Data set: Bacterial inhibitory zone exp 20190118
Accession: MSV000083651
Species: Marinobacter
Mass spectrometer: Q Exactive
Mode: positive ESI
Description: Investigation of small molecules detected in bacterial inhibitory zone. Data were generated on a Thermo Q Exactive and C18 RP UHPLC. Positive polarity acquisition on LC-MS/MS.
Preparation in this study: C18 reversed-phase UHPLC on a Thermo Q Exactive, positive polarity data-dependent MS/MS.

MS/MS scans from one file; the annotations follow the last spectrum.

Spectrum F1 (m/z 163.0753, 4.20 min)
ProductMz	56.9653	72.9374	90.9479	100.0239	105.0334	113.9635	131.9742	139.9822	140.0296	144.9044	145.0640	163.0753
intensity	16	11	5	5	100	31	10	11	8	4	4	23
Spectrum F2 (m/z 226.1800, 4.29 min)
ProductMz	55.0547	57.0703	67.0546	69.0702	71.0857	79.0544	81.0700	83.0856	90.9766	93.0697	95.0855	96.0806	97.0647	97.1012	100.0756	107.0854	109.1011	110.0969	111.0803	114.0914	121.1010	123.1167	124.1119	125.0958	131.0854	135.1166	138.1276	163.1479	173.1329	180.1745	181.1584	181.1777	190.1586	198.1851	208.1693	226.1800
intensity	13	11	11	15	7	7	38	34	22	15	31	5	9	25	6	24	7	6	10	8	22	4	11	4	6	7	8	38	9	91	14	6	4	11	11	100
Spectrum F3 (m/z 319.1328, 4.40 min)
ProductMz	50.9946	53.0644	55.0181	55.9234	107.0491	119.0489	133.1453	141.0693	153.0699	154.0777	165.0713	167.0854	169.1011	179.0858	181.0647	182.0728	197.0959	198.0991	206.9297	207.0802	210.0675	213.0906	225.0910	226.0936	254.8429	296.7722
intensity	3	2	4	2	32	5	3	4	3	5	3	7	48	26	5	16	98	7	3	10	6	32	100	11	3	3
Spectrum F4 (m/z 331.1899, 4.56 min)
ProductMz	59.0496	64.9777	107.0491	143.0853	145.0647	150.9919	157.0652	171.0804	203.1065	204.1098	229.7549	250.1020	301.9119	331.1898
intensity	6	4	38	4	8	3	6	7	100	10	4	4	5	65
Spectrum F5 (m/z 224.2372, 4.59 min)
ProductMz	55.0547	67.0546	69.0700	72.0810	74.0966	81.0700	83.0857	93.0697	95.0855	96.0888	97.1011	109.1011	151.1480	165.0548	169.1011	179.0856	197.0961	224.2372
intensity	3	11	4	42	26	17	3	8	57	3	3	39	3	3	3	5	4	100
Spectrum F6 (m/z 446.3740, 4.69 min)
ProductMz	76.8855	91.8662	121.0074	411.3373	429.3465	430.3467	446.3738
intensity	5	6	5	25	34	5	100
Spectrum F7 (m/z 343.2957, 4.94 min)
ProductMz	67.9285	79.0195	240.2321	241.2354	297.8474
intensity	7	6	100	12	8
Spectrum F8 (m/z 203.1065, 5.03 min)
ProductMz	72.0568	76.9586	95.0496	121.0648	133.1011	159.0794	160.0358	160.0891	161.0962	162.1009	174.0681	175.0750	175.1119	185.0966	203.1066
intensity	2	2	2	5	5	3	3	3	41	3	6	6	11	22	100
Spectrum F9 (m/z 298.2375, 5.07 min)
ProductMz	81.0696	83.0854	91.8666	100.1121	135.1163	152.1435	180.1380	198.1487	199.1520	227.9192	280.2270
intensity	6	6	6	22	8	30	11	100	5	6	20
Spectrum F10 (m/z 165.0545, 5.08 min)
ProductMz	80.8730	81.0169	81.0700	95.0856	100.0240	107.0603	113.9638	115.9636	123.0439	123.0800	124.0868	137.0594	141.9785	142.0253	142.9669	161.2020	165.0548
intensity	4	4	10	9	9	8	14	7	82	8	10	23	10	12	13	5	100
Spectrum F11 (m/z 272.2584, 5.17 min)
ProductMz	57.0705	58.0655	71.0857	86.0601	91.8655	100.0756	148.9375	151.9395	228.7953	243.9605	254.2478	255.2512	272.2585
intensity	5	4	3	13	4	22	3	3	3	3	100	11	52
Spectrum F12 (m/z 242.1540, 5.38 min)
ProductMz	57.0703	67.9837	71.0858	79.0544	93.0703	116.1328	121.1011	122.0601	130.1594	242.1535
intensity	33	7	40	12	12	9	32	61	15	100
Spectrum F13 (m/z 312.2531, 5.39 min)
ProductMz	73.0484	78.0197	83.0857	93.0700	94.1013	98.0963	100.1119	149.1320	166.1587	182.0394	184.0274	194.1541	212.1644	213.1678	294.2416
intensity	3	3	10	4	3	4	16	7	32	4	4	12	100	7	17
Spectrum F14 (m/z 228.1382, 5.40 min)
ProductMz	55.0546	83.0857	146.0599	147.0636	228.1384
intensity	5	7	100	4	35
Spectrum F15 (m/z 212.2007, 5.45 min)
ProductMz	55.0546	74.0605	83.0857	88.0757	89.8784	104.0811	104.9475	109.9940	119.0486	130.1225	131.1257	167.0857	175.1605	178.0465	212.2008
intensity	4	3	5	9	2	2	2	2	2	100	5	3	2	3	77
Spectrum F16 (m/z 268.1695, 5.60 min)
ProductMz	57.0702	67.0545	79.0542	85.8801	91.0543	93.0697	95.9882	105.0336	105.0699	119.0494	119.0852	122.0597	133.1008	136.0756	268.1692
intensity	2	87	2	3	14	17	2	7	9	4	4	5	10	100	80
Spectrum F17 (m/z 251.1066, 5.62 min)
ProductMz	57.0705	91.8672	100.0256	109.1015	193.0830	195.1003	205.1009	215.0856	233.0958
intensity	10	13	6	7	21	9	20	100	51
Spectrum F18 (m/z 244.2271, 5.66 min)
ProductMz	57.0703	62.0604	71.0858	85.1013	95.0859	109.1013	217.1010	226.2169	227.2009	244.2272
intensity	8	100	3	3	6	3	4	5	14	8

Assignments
F1 (163.0753): Ion formula C10H11O2+; adduct and structure open. Confidence 0.92.
Chance of each structure: Benzoylacetone, CC(=O)CC(=O)c1ccccc1 as [M+H]+, p=0.30 | Allyl benzoate, C=CCOC(=O)c1ccccc1 as [M+H]+, p=0.06 | 2-hydroxypropyl benzoate, CC(O)COC(=O)c1ccccc1 as [M+H-H2O]+, p=0.05 | 3-hydroxypropyl benzoate, O=C(OCCCO)c1ccccc1 as [M+H-H2O]+, p=0.03 | not listed, p=0.56
F2 (226.1800): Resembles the [M+H-H2O]+ spectrum of FA 13:1;O2 (m/z 227.1642); the precursor differs by +HN -O. That gives C13H24NO2+. Most simply O replaced by NH (such as acid to amide), position undetermined. The formula is firmer than the structure.
F3 (319.1328): Level 4: C21H19O3+.
F4 (331.1899): Ion formula C20H27O4+; adduct and structure open.
F5 (224.2372): Ion formula C15H30N+; adduct and structure open. Confidence 0.96.
F6 (446.3740): Ion formula C27H48N3O2+; adduct and structure open.
F7 (343.2957): Ion formula C19H39N2O3+; adduct and structure open. Confidence 1.00.
F8 (203.1065): Ion formula C13H15O2+; adduct and structure open.
F9 (298.2375): C17H32NO3+; most likely C17H31NO3 as [M+H]+. No structure assigned. Confidence 0.97.
Chance of each structure for C17H31NO3 [M+H]+: O=C(O)CCCCCCCCCC(=O)NC1CCCCC1 (in silico), p=0.16 | CC(C)CCC(C(=O)O)C(C)CC(=O)NC1CCCCC1, p=0.07 | 2-[4-(cyclohexylamino)-4-oxobutan-2-yl]heptanoic acid, CCCCCC(C(=O)O)C(C)CC(=O)NC1CCCCC1, p=0.05 | not listed, p=0.72
F10 (165.0545): Ion formula C9H9O3+; adduct and structure open.
F11 (272.2584): C16H34NO2+; most likely C16H33NO2 as [M+H]+. No structure assigned.
Chance of each structure for C16H33NO2 [M+H]+: CCCCCCCCCCCCN1CCOC(O)C1 (in silico), p=0.11 | not listed, p=0.89
F12 (242.1540): The ion is best explained as C16H20NO+.
F13 (312.2531): C18H34NO3+; most likely C18H33NO3 as [M+H]+. No structure assigned.
Chance of each structure for C18H33NO3 [M+H]+: O=C(O)CCCCCCCCCCC(=O)NC1CCCCC1 (in silico), p=0.11 | not listed, p=0.89
F14 (228.1382): Assigned ions: 146.0599 C9H8NO+, 83.0857 C6H11+, 55.0546 C4H7+. Ion formula C15H18NO+; adduct and structure open. Confidence 0.99.
F15 (212.2007): C13H26NO+; most likely C13H25NO as [M+H]+. No structure assigned.
Chance of each structure for C13H25NO [M+H]+: N-cyclohexylheptanamide, CCCCCCC(=O)NC1CCCCC1, p=0.43 | not listed, p=0.57
F16 (268.1695): Main product ions: 136.0756 C8H10NO+, 93.0697 C7H9+, 67.0545 C5H7+. Ion formula C18H22NO+; adduct and structure open. Confidence 1.00.
F17 (251.1066): Ion formula C17H15O2+; adduct and structure open. Confidence 0.98.
F18 (244.2271): [M+H]+ of N-lauroylethanolamine (C14H29NO2); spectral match. C(CCCCCC)CCCCC(=O)NCCO Branching and double-bond position are not determined by this spectrum.
